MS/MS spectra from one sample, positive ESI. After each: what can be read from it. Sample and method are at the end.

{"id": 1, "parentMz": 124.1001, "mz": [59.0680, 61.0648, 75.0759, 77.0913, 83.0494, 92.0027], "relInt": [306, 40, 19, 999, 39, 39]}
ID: Not annotated. Observed at 10.6 min. Energy setting: 53.

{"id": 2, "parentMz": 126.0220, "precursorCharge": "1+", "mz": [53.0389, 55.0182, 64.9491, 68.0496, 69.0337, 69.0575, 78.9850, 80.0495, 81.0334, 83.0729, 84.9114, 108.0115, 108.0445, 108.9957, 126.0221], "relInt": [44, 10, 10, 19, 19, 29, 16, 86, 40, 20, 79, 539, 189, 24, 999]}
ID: The ion is C2H8NO3S+. Class: Organic sulfonic acids and derivatives. May be an in-source fragment. Observed at 10.9 min. Energy setting: 53.
Annotated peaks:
  108.0115: C2H6NO2S+ (H2O lost)
  108.9957: C2H5O3S+ (NH3 lost)
  126.0221: precursor

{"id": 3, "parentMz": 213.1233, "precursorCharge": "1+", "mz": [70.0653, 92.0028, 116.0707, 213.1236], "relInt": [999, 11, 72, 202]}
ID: Likely formula C10H16N2O3 ([M+H]+, ion C10H17N2O3+). Class: Carboxylic acids and derivatives. Observed at 11.1 min. Energy setting: 53.
Candidates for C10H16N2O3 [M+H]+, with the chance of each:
  Pro-Pro, O=C(O)C1CCCN1C(=O)C1CCCN1: 58%
  other: 42%
Annotated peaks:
  70.0653: C4H8N+ (C6H9NO3 lost)
  116.0707: C5H10NO2+ (C5H7NO lost)
  213.1236: precursor

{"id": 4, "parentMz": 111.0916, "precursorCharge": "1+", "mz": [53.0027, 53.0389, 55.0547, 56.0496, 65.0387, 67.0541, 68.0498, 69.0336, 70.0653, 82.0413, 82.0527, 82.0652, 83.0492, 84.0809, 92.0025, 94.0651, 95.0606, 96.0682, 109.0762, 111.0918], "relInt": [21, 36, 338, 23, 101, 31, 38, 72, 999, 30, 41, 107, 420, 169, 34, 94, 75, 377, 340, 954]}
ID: The ion is C6H11N2+. Observed at 11.3 min. Energy setting: 53.
Annotated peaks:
  55.0547: C4H7+ (C2H4N2 lost)
  65.0387: C5H5+ (CH6N2 lost)
  70.0653: C4H8N+ (C2H3N lost)
  82.0652: C5H8N+ (CH3N lost)
  84.0809: C5H10N+ (HCN lost)
  94.0651: C6H8N+ (NH3 lost)
  95.0606: C5H7N2+ (CH4 lost)
  111.0918: precursor

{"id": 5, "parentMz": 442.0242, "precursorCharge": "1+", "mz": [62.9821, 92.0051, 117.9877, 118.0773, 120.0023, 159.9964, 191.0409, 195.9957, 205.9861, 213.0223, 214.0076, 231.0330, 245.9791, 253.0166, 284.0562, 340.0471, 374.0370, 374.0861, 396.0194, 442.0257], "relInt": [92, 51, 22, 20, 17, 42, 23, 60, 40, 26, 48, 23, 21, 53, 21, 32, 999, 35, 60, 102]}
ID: Unassigned. Observed at 11.7 min. Energy setting: 53.

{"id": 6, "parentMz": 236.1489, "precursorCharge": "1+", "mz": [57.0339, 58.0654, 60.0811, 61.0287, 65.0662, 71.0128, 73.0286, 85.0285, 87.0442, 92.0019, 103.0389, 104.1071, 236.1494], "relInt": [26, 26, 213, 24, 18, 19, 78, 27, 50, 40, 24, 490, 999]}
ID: The ion is C10H22NO5+. Class: Organooxygen compounds. Observed at 12.0 min. Energy setting: 53.
Annotated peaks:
  57.0339: C3H5O+ (C7H17NO4 lost)
  58.0654: C3H8N+ (C7H14O5 lost)
  60.0811: C3H10N+ (C7H12O5 lost)
  61.0287: C2H5O2+ (C8H17NO3 lost)
  73.0286: C3H5O2+ (C7H17NO3 lost)
  85.0285: C4H5O2+ (C6H17NO3 lost)
  87.0442: C4H7O2+ (C6H15NO3 lost)
  103.0389: C4H7O3+ (C6H15NO2 lost)
  104.1071: C5H14NO+ (C5H8O4 lost)
  236.1494: precursor

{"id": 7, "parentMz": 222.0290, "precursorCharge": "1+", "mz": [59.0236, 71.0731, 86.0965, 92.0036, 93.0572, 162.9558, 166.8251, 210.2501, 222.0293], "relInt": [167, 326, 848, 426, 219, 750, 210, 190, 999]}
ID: The ion is C5H14KNO4P+. Another ion of the same compound would help confirm this. Observed at 14.6 min. Energy setting: 53.
Annotated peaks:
  86.0965: C5H12N+ (H2KO4P lost)
  162.9558: C2H5KO4P+ (C3H9N lost)
  222.0293: precursor

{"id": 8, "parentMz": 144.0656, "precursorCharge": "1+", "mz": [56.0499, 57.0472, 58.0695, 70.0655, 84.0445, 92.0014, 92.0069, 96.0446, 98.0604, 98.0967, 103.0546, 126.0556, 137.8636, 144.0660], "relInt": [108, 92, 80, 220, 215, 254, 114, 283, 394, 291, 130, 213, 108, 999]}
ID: The ion is C6H10NO3+. Observed at 15.2 min. Energy setting: 53.
Annotated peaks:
  56.0499: C3H6N+ (C3H4O3 lost)
  70.0655: C4H8N+ (C2H2O3 lost)
  84.0445: C4H6NO+ (C2H4O2 lost)
  96.0446: C5H6NO+ (CH4O2 lost)
  98.0604: C5H8NO+ (CH2O2 lost)
  126.0556: C6H8NO2+ (H2O lost)
  144.0660: precursor

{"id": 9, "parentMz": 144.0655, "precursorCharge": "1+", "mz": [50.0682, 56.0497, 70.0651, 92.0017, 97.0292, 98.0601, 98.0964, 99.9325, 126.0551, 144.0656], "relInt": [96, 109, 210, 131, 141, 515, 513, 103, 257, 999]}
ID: The ion is C6H10NO3+. Observed at 16.3 min. Energy setting: 53.
Annotated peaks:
  56.0497: C3H6N+ (C3H4O3 lost)
  70.0651: C4H8N+ (C2H2O3 lost)
  97.0292: C5H5O2+ (CH5NO lost)
  98.0601: C5H8NO+ (CH2O2 lost)
  126.0551: C6H8NO2+ (H2O lost)
  144.0656: precursor

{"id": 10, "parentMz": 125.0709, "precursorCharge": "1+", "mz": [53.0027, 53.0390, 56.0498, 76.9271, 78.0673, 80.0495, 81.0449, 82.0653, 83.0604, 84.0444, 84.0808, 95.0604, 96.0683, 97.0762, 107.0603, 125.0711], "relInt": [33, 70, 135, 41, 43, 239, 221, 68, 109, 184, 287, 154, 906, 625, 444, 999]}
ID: Likely formula C6H8N2O ([M+H]+, ion C6H9N2O+). Observed at 17.4 min. Energy setting: 53.
Annotated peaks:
  53.0390: C4H5+ (C2H4N2O lost)
  56.0498: C3H6N+ (C3H3NO lost)
  80.0495: C5H6N+ (CH3NO lost)
  81.0449: C4H5N2+ (C2H4O lost)
  82.0653: C5H8N+ (HNCO lost)
  83.0604: C4H7N2+ (C2H2O lost)
  84.0444: C4H6NO+ (C2H3N lost)
  95.0604: C5H7N2+ (CH2O lost)
  97.0762: C5H9N2+ (CO lost)
  107.0603: C6H7N2+ (H2O lost)
  125.0711: precursor

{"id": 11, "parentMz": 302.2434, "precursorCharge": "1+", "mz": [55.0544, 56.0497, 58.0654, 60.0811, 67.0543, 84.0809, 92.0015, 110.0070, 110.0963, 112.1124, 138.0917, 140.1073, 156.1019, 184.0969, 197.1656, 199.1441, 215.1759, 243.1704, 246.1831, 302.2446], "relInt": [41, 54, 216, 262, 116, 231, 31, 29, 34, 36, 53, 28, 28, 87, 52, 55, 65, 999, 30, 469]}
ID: The ion is C15H32N3O3+. Class: Carboxylic acids and derivatives. Observed at 18.0 min. Energy setting: 53.
Annotated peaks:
  55.0544: C4H7+
  56.0497: C3H6N+
  58.0654: C3H8N+
  60.0811: C3H10N+
  67.0543: C5H7+
  84.0809: C5H10N+
  138.0917: C8H12NO+ (C7H20N2O2 lost)
  197.1656: C11H21N2O+ (C4H11NO2 lost)
  199.1441: C10H19N2O2+ (C5H13NO lost)
  215.1759: C11H23N2O2+ (C4H9NO lost)
  243.1704: C12H23N2O3+ (C3H9N lost)
  302.2446: precursor

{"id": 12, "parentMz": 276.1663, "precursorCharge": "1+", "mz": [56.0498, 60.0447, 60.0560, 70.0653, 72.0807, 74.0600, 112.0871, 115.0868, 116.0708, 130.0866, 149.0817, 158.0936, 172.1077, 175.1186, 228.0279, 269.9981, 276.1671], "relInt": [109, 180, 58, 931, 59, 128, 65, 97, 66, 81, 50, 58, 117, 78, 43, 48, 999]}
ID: Likely formula C10H21N5O4 ([M+H]+, ion C10H22N5O4+). Class: Carboxylic acids and derivatives. Observed at 18.0 min. Energy setting: 53.
Annotated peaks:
  56.0498: C3H6N+
  60.0447: C2H6NO+
  70.0653: C4H8N+
  72.0807: C4H10N+
  74.0600: C3H8NO+
  112.0871: C5H10N3+ (C5H12N2O4 lost)
  115.0868: C5H11N2O+ (C5H11N3O3 lost)
  116.0708: C5H10NO2+ (C5H12N4O2 lost)
  130.0866: C6H12NO2+ (C4H10N4O2 lost)
  172.1077: C7H14N3O2+ (C3H8N2O2 lost)
  175.1186: C6H15N4O2+ (C4H7NO2 lost)
  276.1671: precursor

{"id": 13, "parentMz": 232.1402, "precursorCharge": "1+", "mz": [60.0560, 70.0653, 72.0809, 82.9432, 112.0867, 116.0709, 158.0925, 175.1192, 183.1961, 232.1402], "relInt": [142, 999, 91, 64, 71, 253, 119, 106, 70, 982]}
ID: Likely formula C8H17N5O3 ([M+H]+, ion C8H18N5O3+). Class: Carboxylic acids and derivatives. Observed at 18.1 min. Energy setting: 53.
Annotated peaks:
  70.0653: C4H8N+ (C4H10N4O3 lost)
  72.0809: C4H10N+ (C4H8N4O3 lost)
  112.0867: C5H10N3+ (C3H8N2O3 lost)
  116.0709: C5H10NO2+ (C3H8N4O lost)
  158.0925: C6H12N3O2+ (C2H6N2O lost)
  175.1192: C6H15N4O2+ (C2H3NO lost)
  232.1402: precursor

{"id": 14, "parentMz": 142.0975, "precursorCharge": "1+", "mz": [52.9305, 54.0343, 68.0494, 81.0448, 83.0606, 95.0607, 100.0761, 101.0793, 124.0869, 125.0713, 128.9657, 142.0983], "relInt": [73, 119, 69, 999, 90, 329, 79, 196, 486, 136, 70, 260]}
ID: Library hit: Histidinol; C6H11N3O; [M+H]+; NC(CO)Cc1cnc[nH]1. Compound class: Organic nitrogen compounds > Organonitrogen compounds. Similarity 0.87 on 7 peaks. Observed at 20.4 min. Energy setting: 53.
Annotated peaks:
  54.0343: C3H4N+ (C3H8N2O lost)
  68.0494: C4H6N+ (C2H6N2O lost)
  81.0448: C4H5N2+ (*Cc1cnc[nH]1)
  83.0606: C4H7N2+ (*Cc1cnc[nH]1)
  95.0607: C5H7N2+ (CH5NO lost)
  124.0869: C6H10N3+ (H2O lost)
  125.0713: C6H9N2O+ (NH3 lost)
  142.0983: precursor

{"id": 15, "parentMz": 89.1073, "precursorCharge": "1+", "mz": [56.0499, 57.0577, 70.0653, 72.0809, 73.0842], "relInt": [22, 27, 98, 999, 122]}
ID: The ion is C4H13N2+. Class: Organonitrogen compounds. Observed at 21.8 min. Energy setting: 53.
Candidates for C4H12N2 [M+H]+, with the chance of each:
  1,1-Dimethylethylenediamine, CN(C)CCN: 49%
  Putrescine, NCCCCN: 7%
  other: 44%
Annotated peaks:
  72.0809: C4H10N+ (NH3 lost)

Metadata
Organism: Mus musculus
MS platform: Thermo Q Exactive Orbitrap
Preparation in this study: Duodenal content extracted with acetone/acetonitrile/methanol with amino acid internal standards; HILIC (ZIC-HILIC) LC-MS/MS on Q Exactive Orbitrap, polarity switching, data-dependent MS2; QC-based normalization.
This injection: treatment: vehicle (saline); material: duodenum intestinal content; time: 4 h after injection; chromatography: HILIC; Merck SeQuant ZIC-HILIC (150 x 2.1 mm, 5 µm); sample source: Intestinal content
Study: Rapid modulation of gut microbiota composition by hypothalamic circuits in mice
